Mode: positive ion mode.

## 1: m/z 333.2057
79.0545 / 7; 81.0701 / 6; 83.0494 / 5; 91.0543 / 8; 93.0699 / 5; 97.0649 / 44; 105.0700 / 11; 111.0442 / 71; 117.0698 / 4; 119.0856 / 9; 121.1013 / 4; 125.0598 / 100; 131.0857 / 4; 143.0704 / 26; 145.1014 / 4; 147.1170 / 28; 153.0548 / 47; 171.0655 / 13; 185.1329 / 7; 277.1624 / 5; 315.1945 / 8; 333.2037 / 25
Composition C20H29O4+; not identified further. Eluted at 10.1 min.
Peak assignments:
- 333.2037: precursor
- 315.1945: C20H27O3+ loss of H2O
- 185.1329: C14H17+ loss of C6H12O4
- 171.0655: C8H11O4+ loss of C12H18
- 153.0548: C8H9O3+ loss of C12H20O
- 147.1170: C11H15+ loss of C9H14O4
- 145.1014: C11H13+ loss of C9H16O4
- 143.0704: C7H11O3+ loss of C13H18O
- 131.0857: C10H11+
- 125.0598: C7H9O2+
- 121.1013: C9H13+
- 119.0856: C9H11+
- 117.0698: C9H9+
- 111.0442: C6H7O2+
- 105.0700: C8H9+
- 97.0649: C6H9O+
- 93.0699: C7H9+
- 91.0543: C7H7+
- 83.0494: C5H7O+
- 81.0701: C6H9+
- 79.0545: C6H7+

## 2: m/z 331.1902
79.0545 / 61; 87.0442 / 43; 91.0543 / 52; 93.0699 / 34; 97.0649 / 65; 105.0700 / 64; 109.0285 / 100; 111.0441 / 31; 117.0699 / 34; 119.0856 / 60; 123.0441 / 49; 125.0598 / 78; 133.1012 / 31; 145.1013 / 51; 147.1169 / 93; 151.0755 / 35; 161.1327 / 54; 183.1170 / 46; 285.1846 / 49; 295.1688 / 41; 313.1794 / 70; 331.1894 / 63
Composition C20H27O4+; not identified further. Eluted at 10.1 min.
Peak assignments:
- 331.1894: precursor
- 313.1794: C20H25O3+ loss of H2O
- 295.1688: C20H23O2+ loss of 2 H2O
- 285.1846: C19H25O2+ loss of CH2O2
- 183.1170: C14H15+ loss of C6H12O4
- 161.1327: C12H17+ loss of C8H10O4
- 151.0755: C9H11O2+ loss of C11H16O2
- 147.1169: C11H15+ loss of C9H12O4
- 145.1013: C11H13+ loss of C9H14O4
- 133.1012: C10H13+ loss of C10H14O4
- 125.0598: C7H9O2+
- 123.0441: C7H7O2+
- 119.0856: C9H11+
- 117.0699: C9H9+
- 111.0441: C6H7O2+
- 109.0285: C6H5O2+
- 105.0700: C8H9+
- 97.0649: C6H9O+
- 93.0699: C7H9+
- 91.0543: C7H7+
- 87.0442: C4H7O2+
- 79.0545: C6H7+

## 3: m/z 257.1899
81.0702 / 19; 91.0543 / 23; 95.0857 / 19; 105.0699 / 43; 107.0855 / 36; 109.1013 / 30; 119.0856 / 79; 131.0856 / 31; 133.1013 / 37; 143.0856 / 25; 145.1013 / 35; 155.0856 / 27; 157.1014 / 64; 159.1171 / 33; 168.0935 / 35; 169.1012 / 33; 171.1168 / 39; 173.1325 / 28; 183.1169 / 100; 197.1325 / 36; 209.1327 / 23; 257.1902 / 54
Composition C18H25O+; not identified further. Eluted at 10.2 min.
Peak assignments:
- 257.1902: precursor
- 209.1327: C16H17+ loss of C2H8O
- 197.1325: C15H17+ loss of C3H8O
- 183.1169: C14H15+ loss of C4H10O
- 173.1325: C13H17+ loss of C5H8O
- 171.1168: C13H15+ loss of C5H10O
- 169.1012: C13H13+ loss of C5H12O
- 168.0935: C13H12+•
- 159.1171: C12H15+ loss of C6H10O
- 157.1014: C12H13+ loss of C6H12O
- 155.0856: C12H11+ loss of C6H14O
- 145.1013: C11H13+ loss of C7H12O
- 143.0856: C11H11+ loss of C7H14O
- 133.1013: C10H13+ loss of C8H12O
- 131.0856: C10H11+ loss of C8H14O
- 119.0856: C9H11+ loss of C9H14O
- 109.1013: C8H13+ loss of C10H12O
- 107.0855: C8H11+ loss of C10H14O
- 105.0699: C8H9+ loss of C10H16O
- 95.0857: C7H11+ loss of C11H14O
- 91.0543: C7H7+ loss of C11H18O
- 81.0702: C6H9+ loss of C12H16O

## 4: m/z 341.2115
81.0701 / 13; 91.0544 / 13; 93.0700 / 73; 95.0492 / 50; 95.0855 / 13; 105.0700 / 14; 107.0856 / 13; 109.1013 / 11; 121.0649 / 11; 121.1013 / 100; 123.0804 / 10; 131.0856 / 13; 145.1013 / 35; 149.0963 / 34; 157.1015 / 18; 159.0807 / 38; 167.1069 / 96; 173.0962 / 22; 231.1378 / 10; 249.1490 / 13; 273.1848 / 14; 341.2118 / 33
Composition C22H29O3+; not identified further. Eluted at 10.2 min.
Peak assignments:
- 341.2118: precursor
- 273.1848: C18H25O2+ loss of C4H4O
- 249.1490: C15H21O3+ loss of C7H8
- 231.1378: C15H19O2+ loss of C7H10O
- 173.0962: C12H13O+ loss of C10H16O2
- 167.1069: C10H15O2+ loss of C12H14O
- 159.0807: C11H11O+ loss of C11H18O2
- 157.1015: C12H13+ loss of C10H16O3
- 149.0963: C10H13O+ loss of C12H16O2
- 145.1013: C11H13+ loss of C11H16O3
- 131.0856: C10H11+
- 123.0804: C8H11O+
- 121.1013: C9H13+
- 121.0649: C8H9O+
- 109.1013: C8H13+
- 107.0856: C8H11+
- 105.0700: C8H9+
- 95.0855: C7H11+
- 95.0492: C6H7O+
- 93.0700: C7H9+
- 91.0544: C7H7+
- 81.0701: C6H9+

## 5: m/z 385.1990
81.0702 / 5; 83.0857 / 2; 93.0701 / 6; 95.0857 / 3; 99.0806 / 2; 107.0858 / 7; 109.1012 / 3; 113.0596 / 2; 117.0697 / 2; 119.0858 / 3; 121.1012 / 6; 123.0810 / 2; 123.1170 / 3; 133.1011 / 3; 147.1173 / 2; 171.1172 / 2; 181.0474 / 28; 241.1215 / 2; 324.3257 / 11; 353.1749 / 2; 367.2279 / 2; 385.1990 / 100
Ion C21H30NaO5+, likely [M+Na]+ of C21H30O5; structure open. Eluted at 10.2 min.
Peak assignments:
- 385.1990: precursor
- 181.0474: C7H10NaO4+
- 171.1172: C13H15+
- 147.1173: C11H15+
- 133.1011: C10H13+
- 123.1170: C9H15+
- 123.0810: C8H11O+
- 121.1012: C9H13+
- 119.0858: C9H11+
- 117.0697: C9H9+
- 113.0596: C6H9O2+
- 109.1012: C8H13+
- 107.0858: C8H11+
- 99.0806: C6H11O+
- 95.0857: C7H11+
- 93.0701: C7H9+
- 83.0857: C6H11+
- 81.0702: C6H9+

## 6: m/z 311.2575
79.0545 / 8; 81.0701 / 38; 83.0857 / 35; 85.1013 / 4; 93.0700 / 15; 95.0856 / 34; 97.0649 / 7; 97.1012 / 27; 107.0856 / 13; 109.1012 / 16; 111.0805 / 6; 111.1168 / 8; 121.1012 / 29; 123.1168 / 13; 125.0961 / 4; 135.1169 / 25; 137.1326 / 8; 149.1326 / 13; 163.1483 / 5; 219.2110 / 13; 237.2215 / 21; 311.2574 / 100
Composition C19H35O3+; not identified further. Eluted at 10.2 min.
Peak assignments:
- 311.2574: precursor
- 237.2215: C16H29O+ loss of C3H6O2
- 219.2110: C16H27+ loss of C3H8O3
- 163.1483: C12H19+ loss of C7H16O3
- 149.1326: C11H17+ loss of C8H18O3
- 137.1326: C10H17+ loss of C9H18O3
- 135.1169: C10H15+ loss of C9H20O3
- 125.0961: C8H13O+ loss of C11H22O2
- 123.1168: C9H15+ loss of C10H20O3
- 121.1012: C9H13+ loss of C10H22O3
- 111.1168: C8H15+
- 111.0805: C7H11O+
- 109.1012: C8H13+
- 107.0856: C8H11+
- 97.1012: C7H13+
- 97.0649: C6H9O+
- 95.0856: C7H11+
- 93.0700: C7H9+
- 85.1013: C6H13+
- 83.0857: C6H11+
- 81.0701: C6H9+
- 79.0545: C6H7+

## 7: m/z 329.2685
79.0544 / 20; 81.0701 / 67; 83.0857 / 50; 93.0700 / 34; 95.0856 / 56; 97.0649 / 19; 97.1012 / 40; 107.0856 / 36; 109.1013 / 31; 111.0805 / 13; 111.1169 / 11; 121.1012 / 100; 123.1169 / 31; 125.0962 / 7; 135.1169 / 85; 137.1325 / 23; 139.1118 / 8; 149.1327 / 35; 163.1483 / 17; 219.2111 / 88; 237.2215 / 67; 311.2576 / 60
Composition C19H37O4+; not identified further. Eluted at 10.2 min.
Peak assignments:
- 311.2576: C19H35O3+ loss of H2O
- 237.2215: C16H29O+ loss of C3H8O3
- 219.2111: C16H27+ loss of C3H10O4
- 163.1483: C12H19+ loss of C7H18O4
- 149.1327: C11H17+ loss of C8H20O4
- 139.1118: C9H15O+ loss of C10H22O3
- 137.1325: C10H17+ loss of C9H20O4
- 135.1169: C10H15+ loss of C9H22O4
- 125.0962: C8H13O+
- 123.1169: C9H15+
- 121.1012: C9H13+
- 111.1169: C8H15+
- 111.0805: C7H11O+
- 109.1013: C8H13+
- 107.0856: C8H11+
- 97.1012: C7H13+
- 97.0649: C6H9O+
- 95.0856: C7H11+
- 93.0700: C7H9+
- 83.0857: C6H11+
- 81.0701: C6H9+
- 79.0544: C6H7+

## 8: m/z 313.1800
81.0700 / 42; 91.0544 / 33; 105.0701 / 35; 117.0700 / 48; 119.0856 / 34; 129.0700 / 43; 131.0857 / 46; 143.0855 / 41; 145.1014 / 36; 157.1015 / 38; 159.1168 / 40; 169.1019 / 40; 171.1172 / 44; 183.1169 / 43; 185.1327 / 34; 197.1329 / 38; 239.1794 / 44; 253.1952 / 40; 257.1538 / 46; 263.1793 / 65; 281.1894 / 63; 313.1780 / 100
No annotation. Eluted at 10.2 min.

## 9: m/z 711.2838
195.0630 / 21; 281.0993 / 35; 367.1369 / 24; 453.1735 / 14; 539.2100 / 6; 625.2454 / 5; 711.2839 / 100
Composition C32H48NaO16+; not identified further. Eluted at 10.2 min.
Peak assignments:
- 711.2839: precursor
- 625.2454: C28H42NaO14+ loss of C4H6O2
- 539.2100: C24H36NaO12+ loss of C8H12O4
- 453.1735: C20H30NaO10+
- 367.1369: C16H24NaO8+
- 281.0993: C12H18NaO6+
- 195.0630: C8H12NaO4+

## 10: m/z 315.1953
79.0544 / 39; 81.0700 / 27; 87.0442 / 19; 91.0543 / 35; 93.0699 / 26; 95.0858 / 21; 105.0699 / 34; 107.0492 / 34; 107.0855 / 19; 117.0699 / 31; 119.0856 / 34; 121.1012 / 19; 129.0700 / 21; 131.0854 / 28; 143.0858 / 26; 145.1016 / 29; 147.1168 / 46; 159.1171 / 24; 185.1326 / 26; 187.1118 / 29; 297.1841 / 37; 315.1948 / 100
Composition C20H27O3+; not identified further. Eluted at 10.3 min.
Peak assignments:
- 315.1948: precursor
- 297.1841: C20H25O2+ loss of H2O
- 187.1118: C13H15O+ loss of C7H12O2
- 185.1326: C14H17+ loss of C6H10O3
- 159.1171: C12H15+ loss of C8H12O3
- 147.1168: C11H15+ loss of C9H12O3
- 145.1016: C11H13+ loss of C9H14O3
- 143.0858: C11H11+ loss of C9H16O3
- 131.0854: C10H11+ loss of C10H16O3
- 129.0700: C10H9+ loss of C10H18O3
- 121.1012: C9H13+ loss of C11H14O3
- 119.0856: C9H11+ loss of C11H16O3
- 117.0699: C9H9+ loss of C11H18O3
- 107.0855: C8H11+
- 107.0492: C7H7O+
- 105.0699: C8H9+
- 95.0858: C7H11+
- 93.0699: C7H9+
- 91.0543: C7H7+
- 87.0442: C4H7O2+
- 81.0700: C6H9+
- 79.0544: C6H7+

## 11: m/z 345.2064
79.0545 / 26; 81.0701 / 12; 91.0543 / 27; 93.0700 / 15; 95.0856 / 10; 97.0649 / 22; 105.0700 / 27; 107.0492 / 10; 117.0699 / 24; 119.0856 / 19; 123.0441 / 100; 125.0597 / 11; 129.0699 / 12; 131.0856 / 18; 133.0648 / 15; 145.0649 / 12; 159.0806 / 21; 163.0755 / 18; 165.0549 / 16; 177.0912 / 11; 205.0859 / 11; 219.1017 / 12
Composition C21H29O4+; not identified further. Eluted at 10.3 min.
Peak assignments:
- 219.1017: C13H15O3+ loss of C8H14O
- 205.0859: C12H13O3+ loss of C9H16O
- 177.0912: C11H13O2+ loss of C10H16O2
- 165.0549: C9H9O3+ loss of C12H20O
- 163.0755: C10H11O2+ loss of C11H18O2
- 159.0806: C11H11O+ loss of C10H18O3
- 145.0649: C10H9O+
- 133.0648: C9H9O+
- 131.0856: C10H11+
- 129.0699: C10H9+
- 125.0597: C7H9O2+
- 123.0441: C7H7O2+
- 119.0856: C9H11+
- 117.0699: C9H9+
- 107.0492: C7H7O+
- 105.0700: C8H9+
- 97.0649: C6H9O+
- 95.0856: C7H11+
- 93.0700: C7H9+
- 91.0543: C7H7+
- 81.0701: C6H9+
- 79.0545: C6H7+

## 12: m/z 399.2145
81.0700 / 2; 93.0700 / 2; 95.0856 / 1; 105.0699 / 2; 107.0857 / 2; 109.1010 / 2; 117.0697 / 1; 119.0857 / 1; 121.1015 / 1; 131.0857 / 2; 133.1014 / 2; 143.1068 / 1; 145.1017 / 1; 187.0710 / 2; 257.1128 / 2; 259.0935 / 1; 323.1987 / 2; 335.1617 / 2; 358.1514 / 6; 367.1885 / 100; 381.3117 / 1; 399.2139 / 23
Ion C22H32NaO5+, likely [M+Na]+ of C22H32O5; structure open. Eluted at 10.4 min.
Peak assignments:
- 399.2139: precursor
- 367.1885: C21H28NaO4+ loss of CH4O

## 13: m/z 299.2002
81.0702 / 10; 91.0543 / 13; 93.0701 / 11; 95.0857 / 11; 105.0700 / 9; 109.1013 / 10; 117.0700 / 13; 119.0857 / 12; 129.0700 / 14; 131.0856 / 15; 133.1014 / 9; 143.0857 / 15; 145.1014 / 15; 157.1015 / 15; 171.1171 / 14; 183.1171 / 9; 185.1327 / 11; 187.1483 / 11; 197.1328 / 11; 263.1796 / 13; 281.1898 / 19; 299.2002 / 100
Composition C20H27O2+; not identified further. Eluted at 10.4 min.
Peak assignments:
- 299.2002: precursor
- 281.1898: C20H25O+ loss of H2O
- 263.1796: C20H23+ loss of 2 H2O
- 197.1328: C15H17+ loss of C5H10O2
- 187.1483: C14H19+ loss of C6H8O2
- 185.1327: C14H17+ loss of C6H10O2
- 183.1171: C14H15+ loss of C6H12O2
- 171.1171: C13H15+ loss of C7H12O2
- 157.1015: C12H13+ loss of C8H14O2
- 145.1014: C11H13+ loss of C9H14O2
- 143.0857: C11H11+ loss of C9H16O2
- 133.1014: C10H13+ loss of C10H14O2
- 131.0856: C10H11+ loss of C10H16O2
- 129.0700: C10H9+ loss of C10H18O2
- 119.0857: C9H11+ loss of C11H16O2
- 117.0700: C9H9+ loss of C11H18O2
- 109.1013: C8H13+ loss of C12H14O2
- 105.0700: C8H9+ loss of C12H18O2
- 95.0857: C7H11+
- 93.0701: C7H9+
- 91.0543: C7H7+
- 81.0702: C6H9+

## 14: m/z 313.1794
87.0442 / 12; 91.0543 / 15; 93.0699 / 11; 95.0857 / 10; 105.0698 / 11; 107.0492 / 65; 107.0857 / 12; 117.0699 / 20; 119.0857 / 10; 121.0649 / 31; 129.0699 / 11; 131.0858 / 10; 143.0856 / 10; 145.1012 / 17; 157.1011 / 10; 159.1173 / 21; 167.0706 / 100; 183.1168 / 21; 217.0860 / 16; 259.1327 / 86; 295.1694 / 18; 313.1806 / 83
Best ion formula, uncertain: C20H25O3+. Eluted at 10.4 min.
Peak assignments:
- 313.1806: precursor
- 295.1694: C20H23O2+ loss of H2O
- 259.1327: C16H19O3+ loss of C4H6
- 217.0860: C13H13O3+ loss of C7H12
- 183.1168: C14H15+ loss of C6H10O3
- 167.0706: C9H11O3+ loss of C11H14
- 159.1173: C12H15+ loss of C8H10O3
- 157.1011: C12H13+ loss of C8H12O3
- 145.1012: C11H13+ loss of C9H12O3
- 143.0856: C11H11+ loss of C9H14O3
- 131.0858: C10H11+ loss of C10H14O3
- 129.0699: C10H9+ loss of C10H16O3
- 121.0649: C8H9O+ loss of C12H16O2
- 119.0857: C9H11+ loss of C11H14O3
- 117.0699: C9H9+ loss of C11H16O3
- 107.0857: C8H11+
- 107.0492: C7H7O+
- 105.0698: C8H9+
- 95.0857: C7H11+
- 93.0699: C7H9+
- 91.0543: C7H7+
- 87.0442: C4H7O2+

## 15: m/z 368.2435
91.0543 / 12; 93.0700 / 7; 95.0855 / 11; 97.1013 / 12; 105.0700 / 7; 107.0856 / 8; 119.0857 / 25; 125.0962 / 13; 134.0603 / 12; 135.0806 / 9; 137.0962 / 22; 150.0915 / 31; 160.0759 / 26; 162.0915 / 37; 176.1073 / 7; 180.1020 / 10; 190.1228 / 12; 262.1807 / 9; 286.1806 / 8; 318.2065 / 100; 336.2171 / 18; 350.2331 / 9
Composition C20H34NO5+; not identified further. Eluted at 10.4 min.
Peak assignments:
- 350.2331: C20H32NO4+ loss of H2O
- 336.2171: C19H30NO4+ loss of CH4O
- 318.2065: C19H28NO3+ loss of CH6O2
- 286.1806: C18H24NO2+ loss of C2H10O3
- 262.1807: C16H24NO2+ loss of C4H10O3
- 190.1228: C12H16NO+ loss of C8H18O4
- 180.1020: C10H14NO2+ loss of C10H20O3
- 176.1073: C11H14NO+ loss of C9H20O4
- 162.0915: C10H12NO+
- 160.0759: C10H10NO+
- 150.0915: C9H12NO+
- 137.0962: C9H13O+
- 135.0806: C9H11O+
- 134.0603: C8H8NO+
- 125.0962: C8H13O+
- 119.0857: C9H11+
- 107.0856: C8H11+
- 105.0700: C8H9+
- 97.1013: C7H13+
- 95.0855: C7H11+
- 93.0700: C7H9+
- 91.0543: C7H7+

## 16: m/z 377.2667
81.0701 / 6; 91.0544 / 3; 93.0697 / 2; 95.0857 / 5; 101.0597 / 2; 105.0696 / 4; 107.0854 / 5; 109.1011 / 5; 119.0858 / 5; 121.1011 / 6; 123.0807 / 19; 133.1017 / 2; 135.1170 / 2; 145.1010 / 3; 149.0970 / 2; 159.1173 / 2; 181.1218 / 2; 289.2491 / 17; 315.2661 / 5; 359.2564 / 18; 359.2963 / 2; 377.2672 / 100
Ion C21H38NaO4+, likely [M+Na]+ of C21H38O4; structure open. Eluted at 10.4 min.
Peak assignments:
- 377.2672: precursor
- 359.2564: C21H36NaO3+ loss of H2O
- 315.2661: C20H36NaO+ loss of CH2O3
- 181.1218: C11H17O2+ loss of C10H21NaO2
- 159.1173: C12H15+
- 149.0970: C10H13O+
- 145.1010: C11H13+
- 135.1170: C10H15+
- 133.1017: C10H13+
- 123.0807: C8H11O+
- 121.1011: C9H13+
- 119.0858: C9H11+
- 109.1011: C8H13+
- 107.0854: C8H11+
- 105.0696: C8H9+
- 101.0597: C5H9O2+
- 95.0857: C7H11+
- 93.0697: C7H9+
- 91.0544: C7H7+
- 81.0701: C6H9+

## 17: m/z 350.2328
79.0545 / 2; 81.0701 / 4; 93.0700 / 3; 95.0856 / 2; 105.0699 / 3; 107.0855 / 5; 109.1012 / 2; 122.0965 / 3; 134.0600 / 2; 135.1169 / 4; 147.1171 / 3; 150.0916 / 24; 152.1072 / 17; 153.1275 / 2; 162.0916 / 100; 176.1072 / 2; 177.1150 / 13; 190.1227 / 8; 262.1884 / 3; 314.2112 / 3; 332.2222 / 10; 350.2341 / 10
Composition C20H32NO4+; not identified further. Eluted at 10.4 min.
Peak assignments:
- 350.2341: precursor
- 332.2222: C20H30NO3+ loss of H2O
- 190.1227: C12H16NO+ loss of C8H16O3
- 162.0916: C10H12NO+ loss of C10H20O3
- 152.1072: C9H14NO+ loss of C11H18O3
- 150.0916: C9H12NO+
- 107.0855: C8H11+
- 81.0701: C6H9+

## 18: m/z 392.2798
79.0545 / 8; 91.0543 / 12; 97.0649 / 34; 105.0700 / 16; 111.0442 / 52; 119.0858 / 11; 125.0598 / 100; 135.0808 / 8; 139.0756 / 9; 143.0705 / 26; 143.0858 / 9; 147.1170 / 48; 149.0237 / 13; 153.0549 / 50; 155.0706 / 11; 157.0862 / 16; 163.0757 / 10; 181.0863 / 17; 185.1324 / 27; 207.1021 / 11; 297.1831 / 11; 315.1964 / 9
Best ion formula, uncertain: C23H38NO4+. Eluted at 10.5 min.
Peak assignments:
- 315.1964: C20H27O3+ loss of C3H11NO
- 207.1021: C12H15O3+ loss of C11H23NO
- 185.1324: C14H17+
- 181.0863: C10H13O3+
- 163.0757: C10H11O2+
- 157.0862: C8H13O3+
- 155.0706: C8H11O3+
- 153.0549: C8H9O3+
- 149.0237: C8H5O3+
- 147.1170: C11H15+
- 143.0858: C11H11+
- 143.0705: C7H11O3+
- 139.0756: C8H11O2+
- 135.0808: C9H11O+
- 125.0598: C7H9O2+
- 119.0858: C9H11+
- 111.0442: C6H7O2+
- 105.0700: C8H9+
- 97.0649: C6H9O+
- 91.0543: C7H7+
- 79.0545: C6H7+

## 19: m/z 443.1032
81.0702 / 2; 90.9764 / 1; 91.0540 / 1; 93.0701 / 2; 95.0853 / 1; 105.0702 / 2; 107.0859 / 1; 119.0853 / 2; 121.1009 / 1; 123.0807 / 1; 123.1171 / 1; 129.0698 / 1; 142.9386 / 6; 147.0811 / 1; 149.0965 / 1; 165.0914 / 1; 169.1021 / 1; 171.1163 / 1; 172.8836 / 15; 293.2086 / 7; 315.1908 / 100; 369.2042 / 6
Unassigned. Eluted at 10.5 min.

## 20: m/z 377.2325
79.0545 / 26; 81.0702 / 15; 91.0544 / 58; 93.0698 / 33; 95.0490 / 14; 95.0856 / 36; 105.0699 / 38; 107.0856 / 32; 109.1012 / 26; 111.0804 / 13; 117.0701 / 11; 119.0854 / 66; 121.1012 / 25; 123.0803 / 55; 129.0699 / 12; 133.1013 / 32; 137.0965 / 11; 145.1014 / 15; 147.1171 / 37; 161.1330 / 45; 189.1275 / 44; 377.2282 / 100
Ion C22H33O5+, likely [M+H]+ of C22H32O5; structure open. Eluted at 10.5 min.
Peak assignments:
- 377.2282: precursor
- 189.1275: C13H17O+ loss of C9H16O4
- 161.1330: C12H17+
- 147.1171: C11H15+
- 145.1014: C11H13+
- 137.0965: C9H13O+
- 133.1013: C10H13+
- 129.0699: C10H9+
- 123.0803: C8H11O+
- 121.1012: C9H13+
- 119.0854: C9H11+
- 117.0701: C9H9+
- 111.0804: C7H11O+
- 109.1012: C8H13+
- 107.0856: C8H11+
- 105.0699: C8H9+
- 95.0856: C7H11+
- 95.0490: C6H7O+
- 93.0698: C7H9+
- 91.0544: C7H7+
- 81.0702: C6H9+
- 79.0545: C6H7+

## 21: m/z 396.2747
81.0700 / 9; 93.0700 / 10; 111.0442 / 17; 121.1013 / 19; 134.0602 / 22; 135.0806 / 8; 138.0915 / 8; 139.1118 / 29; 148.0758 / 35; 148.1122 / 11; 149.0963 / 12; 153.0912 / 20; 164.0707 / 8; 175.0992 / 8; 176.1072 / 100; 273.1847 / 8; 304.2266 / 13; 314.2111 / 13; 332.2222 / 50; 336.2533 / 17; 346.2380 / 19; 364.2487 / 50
Ion C22H38NO5+, likely [M+H]+ of C22H37NO5; structure open. Eluted at 10.6 min.
Peak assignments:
- 364.2487: C21H34NO4+ loss of CH4O
- 346.2380: C21H32NO3+ loss of CH6O2
- 336.2533: C20H34NO3+ loss of C2H4O2
- 332.2222: C20H30NO3+ loss of C2H8O2
- 314.2111: C20H28NO2+ loss of C2H10O3
- 304.2266: C19H30NO2+ loss of C3H8O3
- 176.1072: C11H14NO+
- 164.0707: C9H10NO2+
- 153.0912: C9H13O2+
- 149.0963: C10H13O+
- 148.1122: C10H14N+
- 148.0758: C9H10NO+
- 139.1118: C9H15O+
- 138.0915: C8H12NO+
- 135.0806: C9H11O+
- 134.0602: C8H8NO+
- 121.1013: C9H13+
- 111.0442: C6H7O2+
- 93.0700: C7H9+
- 81.0700: C6H9+

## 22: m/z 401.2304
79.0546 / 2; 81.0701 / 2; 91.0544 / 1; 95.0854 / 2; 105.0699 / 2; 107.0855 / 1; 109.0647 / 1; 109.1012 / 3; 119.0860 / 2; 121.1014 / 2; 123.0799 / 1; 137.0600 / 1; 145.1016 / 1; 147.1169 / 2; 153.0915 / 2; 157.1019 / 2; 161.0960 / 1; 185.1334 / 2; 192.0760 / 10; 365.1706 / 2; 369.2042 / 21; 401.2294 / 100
Ion C22H34NaO5+, likely [M+Na]+ of C22H34O5; structure open. Eluted at 10.6 min.
Structure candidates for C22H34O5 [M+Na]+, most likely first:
- COC1=CC(C)C2CC3OC(OC)CC4C(C)C(O)CC(C2(C)C1=O)C34C: 0.26
- C=C1CC(O)C=C(C)CCC2C(=CC=CC(C)(C)O)C(OC)OC(OC)C12 (in silico): 0.03
- not listed: 0.71
Peak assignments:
- 401.2294: precursor
- 369.2042: C21H30NaO4+ loss of CH4O
- 185.1334: C14H17+
- 161.0960: C11H13O+
- 157.1019: C12H13+
- 153.0915: C9H13O2+
- 147.1169: C11H15+
- 145.1016: C11H13+
- 137.0600: C8H9O2+
- 123.0799: C8H11O+
- 121.1014: C9H13+
- 119.0860: C9H11+
- 109.1012: C8H13+
- 109.0647: C7H9O+
- 107.0855: C8H11+
- 105.0699: C8H9+
- 95.0854: C7H11+
- 91.0544: C7H7+
- 81.0701: C6H9+
- 79.0546: C6H7+

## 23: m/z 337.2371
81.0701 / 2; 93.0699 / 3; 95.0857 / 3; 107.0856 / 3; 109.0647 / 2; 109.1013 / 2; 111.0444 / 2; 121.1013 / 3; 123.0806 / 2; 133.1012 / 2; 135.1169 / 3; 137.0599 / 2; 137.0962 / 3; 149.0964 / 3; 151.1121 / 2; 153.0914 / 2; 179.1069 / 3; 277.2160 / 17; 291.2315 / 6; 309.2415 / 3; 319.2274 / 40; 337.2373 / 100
Composition C20H33O4+; not identified further. Eluted at 10.6 min.
Peak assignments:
- 337.2373: precursor
- 319.2274: C20H31O3+ loss of H2O
- 309.2415: C19H33O3+ loss of CO
- 291.2315: C19H31O2+ loss of CH2O2
- 277.2160: C18H29O2+ loss of C2H4O2
- 179.1069: C11H15O2+ loss of C9H18O2
- 153.0914: C9H13O2+ loss of C11H20O2
- 151.1121: C10H15O+ loss of C10H18O3
- 149.0964: C10H13O+ loss of C10H20O3
- 137.0962: C9H13O+
- 137.0599: C8H9O2+
- 135.1169: C10H15+
- 133.1012: C10H13+
- 123.0806: C8H11O+
- 121.1013: C9H13+
- 111.0444: C6H7O2+
- 109.1013: C8H13+
- 109.0647: C7H9O+
- 107.0856: C8H11+
- 95.0857: C7H11+
- 93.0699: C7H9+
- 81.0701: C6H9+

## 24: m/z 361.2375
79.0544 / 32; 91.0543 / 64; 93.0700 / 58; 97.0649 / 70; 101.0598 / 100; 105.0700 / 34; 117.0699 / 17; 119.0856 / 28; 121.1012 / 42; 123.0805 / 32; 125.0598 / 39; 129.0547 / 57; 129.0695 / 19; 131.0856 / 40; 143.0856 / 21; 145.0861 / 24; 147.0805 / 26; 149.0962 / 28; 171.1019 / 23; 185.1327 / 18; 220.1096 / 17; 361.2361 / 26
Composition C22H33O4+; not identified further. Eluted at 10.7 min.
Peak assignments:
- 361.2361: precursor
- 220.1096: C13H16O3+•
- 185.1327: C14H17+ loss of C8H16O4
- 171.1019: C9H15O3+ loss of C13H18O
- 149.0962: C10H13O+
- 147.0805: C10H11O+
- 145.0861: C7H13O3+
- 143.0856: C11H11+
- 131.0856: C10H11+
- 129.0695: C10H9+
- 129.0547: C6H9O3+
- 125.0598: C7H9O2+
- 123.0805: C8H11O+
- 121.1012: C9H13+
- 119.0856: C9H11+
- 117.0699: C9H9+
- 105.0700: C8H9+
- 101.0598: C5H9O2+
- 97.0649: C6H9O+
- 93.0700: C7H9+
- 91.0543: C7H7+
- 79.0544: C6H7+

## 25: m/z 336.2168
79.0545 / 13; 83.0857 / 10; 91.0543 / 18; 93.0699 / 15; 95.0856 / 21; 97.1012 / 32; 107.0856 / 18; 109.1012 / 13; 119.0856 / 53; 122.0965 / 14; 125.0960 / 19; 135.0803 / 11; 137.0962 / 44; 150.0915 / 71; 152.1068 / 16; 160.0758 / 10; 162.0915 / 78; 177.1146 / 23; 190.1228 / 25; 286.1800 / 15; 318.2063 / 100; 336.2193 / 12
Ion C19H30NO4+, likely [M+H]+ of C19H29NO4; structure open. Eluted at 10.7 min.
Peak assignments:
- 336.2193: precursor
- 318.2063: C19H28NO3+ loss of H2O
- 286.1800: C18H24NO2+ loss of CH6O2
- 190.1228: C12H16NO+ loss of C7H14O3
- 162.0915: C10H12NO+ loss of C9H18O3
- 160.0758: C10H10NO+ loss of C9H20O3
- 152.1068: C9H14NO+ loss of C10H16O3
- 150.0915: C9H12NO+ loss of C10H18O3
- 137.0962: C9H13O+ loss of C10H17NO3
- 135.0803: C9H11O+
- 125.0960: C8H13O+
- 122.0965: C8H12N+
- 119.0856: C9H11+
- 109.1012: C8H13+
- 107.0856: C8H11+
- 97.1012: C7H13+
- 95.0856: C7H11+
- 93.0699: C7H9+
- 91.0543: C7H7+
- 83.0857: C6H11+
- 79.0545: C6H7+

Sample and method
Species: Pseudo-nitzschia hasleana
MS platform: Q-Exactive
Run details: material: culture dissolved organic matter; extract: filtered (DOM)
Study: Pseudonitzschia Metabolomes
Repository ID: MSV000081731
